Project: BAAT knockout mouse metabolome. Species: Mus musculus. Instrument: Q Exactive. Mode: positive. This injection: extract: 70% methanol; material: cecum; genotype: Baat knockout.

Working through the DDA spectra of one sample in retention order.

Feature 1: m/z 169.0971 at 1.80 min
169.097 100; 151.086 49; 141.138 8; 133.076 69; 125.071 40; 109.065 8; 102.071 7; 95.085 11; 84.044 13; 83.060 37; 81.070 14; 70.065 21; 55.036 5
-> The ion is C8H13N2O2+. (p = 0.95).
Peak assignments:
- 169.097 = precursor
- 151.086 = C8H11N2O+ (loss of H2O)
- 133.076 = C8H9N2+ (loss of 2 H2O)
- 125.071 = C6H9N2O+ (loss of C2H4O)
- 109.065 = C7H9O+ (loss of CH4N2O)
- 95.085 = C7H11+ (loss of CH2N2O2)
- 84.044 = C4H6NO+ (loss of C4H7NO)
- 83.060 = C4H7N2+ (loss of C4H6O2)
- 81.070 = C6H9+ (loss of C2H4N2O2)
- 70.065 = C4H8N+ (loss of C4H5NO2)

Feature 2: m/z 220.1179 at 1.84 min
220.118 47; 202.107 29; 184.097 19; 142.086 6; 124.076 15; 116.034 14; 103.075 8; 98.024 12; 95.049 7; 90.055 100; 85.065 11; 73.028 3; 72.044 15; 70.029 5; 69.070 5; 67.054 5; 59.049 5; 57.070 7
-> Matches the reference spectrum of pantothenic acid. Formula C9H17NO5, ion [M+H]+, structure C(CNC(=O)C(O)C(C)(C)CO)C(=O)O. (Organooxygen compounds).
Peak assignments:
- 220.118 = precursor
- 202.107 = C9H16NO4+ (loss of H2O)
- 184.097 = C9H14NO3+ (loss of 2 H2O)
- 142.086 = C7H12NO2+ (loss of C2H6O3)
- 124.076 = C7H10NO+ (loss of C2H8O4)
- 116.034 = C4H6NO3+ (piece *C(=O)NCCC(=O)O)
- 103.075 = C5H11O2+ (piece *C(O)C(C)(C)CO)
- 98.024 = C4H4NO2+
- 95.049 = C6H7O+
- 90.055 = C3H8NO2+
- 85.065 = C5H9O+
- 73.028 = C3H5O2+
- 72.044 = C3H6NO+
- 70.029 = C3H4NO+
- 69.070 = C5H9+
- 67.054 = C5H7+
- 59.049 = C3H7O+
- 57.070 = C4H9+

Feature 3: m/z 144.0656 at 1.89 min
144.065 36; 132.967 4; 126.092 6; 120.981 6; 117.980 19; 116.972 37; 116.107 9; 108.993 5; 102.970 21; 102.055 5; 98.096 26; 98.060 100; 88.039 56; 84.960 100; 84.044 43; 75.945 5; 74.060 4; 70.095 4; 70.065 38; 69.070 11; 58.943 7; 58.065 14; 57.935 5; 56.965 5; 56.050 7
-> The ion is C6H10NO3+. Class: Carboxylic acids and derivatives. (p = 0.99).
Peak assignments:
- 144.065 = precursor
- 102.055 = C4H8NO2+ (loss of C2H2O)
- 98.060 = C5H8NO+ (loss of CH2O2)
- 88.039 = C3H6NO2+ (loss of C3H4O)
- 84.044 = C4H6NO+ (loss of C2H4O2)
- 74.060 = C3H8NO+ (loss of C3H2O2)
- 70.065 = C4H8N+ (loss of C2H2O3)
- 69.070 = C5H9+ (loss of CHNO3)
- 58.065 = C3H8N+ (loss of C3H2O3)
- 56.050 = C3H6N+ (loss of C3H4O3)

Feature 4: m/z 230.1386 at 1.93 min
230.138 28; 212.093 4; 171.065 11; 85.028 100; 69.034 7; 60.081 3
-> Lipid: CAR 4:1 (C11H19NO4, [M+H]+). Double-bond position and branching are not determined.
Peak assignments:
- 230.138 = precursor
- 171.065 = C8H11O4+ (loss of C3H9N)
- 85.028 = C4H5O2+
- 69.034 = C4H5O+

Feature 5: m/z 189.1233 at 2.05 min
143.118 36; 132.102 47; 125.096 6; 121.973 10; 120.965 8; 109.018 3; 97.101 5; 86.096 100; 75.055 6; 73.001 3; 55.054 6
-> Likely formula C8H16N2O3 ([M+H]+, ion C8H17N2O3+). Class: Carboxylic acids and derivatives. (p = 0.96).
Possible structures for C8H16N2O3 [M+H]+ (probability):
- Gly-Ile, CCC(C)C(NC(=O)CN)C(=O)O, p=0.15
- Gly-Leu, CC(C)CC(NC(=O)CN)C(=O)O, p=0.12
- not listed, p=0.73
Peak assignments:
- 143.118 = C7H15N2O+ (loss of CH2O2)
- 132.102 = C6H14NO2+ (loss of C2H3NO)
- 97.101 = C7H13+ (loss of CH4N2O3)
- 86.096 = C5H12N+
- 75.055 = C2H7N2O+
- 55.054 = C4H7+

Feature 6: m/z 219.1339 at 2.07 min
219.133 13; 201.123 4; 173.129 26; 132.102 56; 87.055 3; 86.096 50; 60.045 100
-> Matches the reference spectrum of Serylleucine. Formula C9H18N2O4, ion [M+H]+, structure CC(C)CC(NC(=O)C(N)CO)C(=O)O. No standard was run, so an isomer is possible. (Organic acids and derivatives > Carboxylic acids and derivatives).
Peak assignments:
- 219.133 = precursor
- 201.123 = C9H17N2O3+ (loss of H2O)
- 173.129 = C8H17N2O2+ (loss of CH2O2)
- 132.102 = C6H14NO2+ (loss of C3H5NO2)
- 87.055 = C3H7N2O+
- 86.096 = C5H12N+
- 60.045 = C2H6NO+

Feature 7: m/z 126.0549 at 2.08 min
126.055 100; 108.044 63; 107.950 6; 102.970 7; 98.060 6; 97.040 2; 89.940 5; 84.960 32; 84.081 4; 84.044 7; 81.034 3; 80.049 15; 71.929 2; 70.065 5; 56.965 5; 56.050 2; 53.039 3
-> The ion is C6H8NO2+. (p = 1.00).
Possible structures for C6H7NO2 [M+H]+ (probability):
- 4-Aminocatechol, Nc1ccc(O)c(O)c1, p=0.16
- 4-aminobenzene-1,3-diol, Nc1ccc(O)cc1O, p=0.06
- CC(=O)c1cc[nH]c1O (in silico), p=0.03
- not listed, p=0.75
Peak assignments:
- 126.055 = precursor
- 108.044 = C6H6NO+ (loss of H2O)
- 98.060 = C5H8NO+ (loss of CO)
- 84.044 = C4H6NO+ (loss of C2H2O)
- 81.034 = C5H5O+ (loss of CH3NO)
- 80.049 = C5H6N+ (loss of CH2O2)
- 70.065 = C4H8N+ (loss of C2O2)
- 53.039 = C4H5+ (loss of C2H3NO2)

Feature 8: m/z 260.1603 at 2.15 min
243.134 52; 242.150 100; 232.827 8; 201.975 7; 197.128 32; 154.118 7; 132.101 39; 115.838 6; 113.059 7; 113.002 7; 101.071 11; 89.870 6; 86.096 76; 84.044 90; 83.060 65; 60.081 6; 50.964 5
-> Likely formula C11H21N3O4 ([M+H]+, ion C11H22N3O4+). Class: Carboxylic acids and derivatives. (p = 0.95).
Possible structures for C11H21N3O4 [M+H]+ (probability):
- Gln-Ile, CCC(C)C(NC(=O)C(N)CCC(N)=O)C(=O)O, p=0.10
- Gln-Leu, CC(C)CC(NC(=O)C(N)CCC(N)=O)C(=O)O, p=0.06
- not listed, p=0.84
Peak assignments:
- 243.134 = C11H19N2O4+ (loss of NH3)
- 242.150 = C11H20N3O3+ (loss of H2O)
- 197.128 = C10H17N2O2+ (loss of CH5NO2)
- 132.101 = C6H14NO2+
- 113.059 = C6H9O2+
- 101.071 = C4H9N2O+
- 86.096 = C5H12N+
- 84.044 = C4H6NO+
- 83.060 = C4H7N2+
- 60.081 = C3H10N+
